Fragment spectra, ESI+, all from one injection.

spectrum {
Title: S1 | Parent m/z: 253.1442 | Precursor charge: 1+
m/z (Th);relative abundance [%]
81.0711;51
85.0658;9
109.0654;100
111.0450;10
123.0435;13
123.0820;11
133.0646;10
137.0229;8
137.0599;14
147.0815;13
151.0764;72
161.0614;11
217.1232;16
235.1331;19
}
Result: Composition C14H21O4+; not identified further. RT 290 s.
Fragment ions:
  81.0711 C6H9+
  85.0658 C5H9O+
  109.0654 C7H9O+
  111.0450 C6H7O2+
  123.0820 C8H11O+
  133.0646 C9H9O+
  137.0599 C8H9O2+
  147.0815 C10H11O+
  151.0764 C9H11O2+
  217.1232 C14H17O2+
  235.1331 C14H19O3+

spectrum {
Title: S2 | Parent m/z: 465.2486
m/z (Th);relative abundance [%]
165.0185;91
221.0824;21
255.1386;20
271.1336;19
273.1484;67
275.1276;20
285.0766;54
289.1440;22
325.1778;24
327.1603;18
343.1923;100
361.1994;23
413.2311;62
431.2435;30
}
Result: Unassigned. RT 296 s.

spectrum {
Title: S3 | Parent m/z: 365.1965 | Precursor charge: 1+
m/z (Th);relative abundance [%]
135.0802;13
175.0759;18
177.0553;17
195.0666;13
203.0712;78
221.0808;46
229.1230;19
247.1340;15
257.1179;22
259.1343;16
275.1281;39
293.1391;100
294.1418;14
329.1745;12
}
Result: Likely formula C20H28O6 ([M+H]+, ion C20H29O6+). RT 300 s.
Fragment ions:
  135.0802 C9H11O+
  175.0759 C11H11O2+
  177.0553 C10H9O3+
  195.0666 C10H11O4+
  203.0712 C12H11O3+
  221.0808 C12H13O4+
  229.1230 C15H17O2+
  247.1340 C15H19O3+
  259.1343 C16H19O3+
  275.1281 C16H19O4+
  293.1391 C16H21O5+

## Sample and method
Source given for the study: food fermentation metagenome
Mass spectrometer: maXis
Preparation in this study: Standard ethanol extraction; C18 reversed-phase UHPLC, Bruker maXis Impact, positive polarity data-dependent LC-MS/MS.
Extract: ethanol
Method: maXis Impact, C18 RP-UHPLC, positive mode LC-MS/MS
Dose: 10 uL injection
Material: Grain_mixtures_zoo_foods_other_plant
Food description: Styrian Golding hops pellet
Study: GFOP - Food - Plate4 fermented
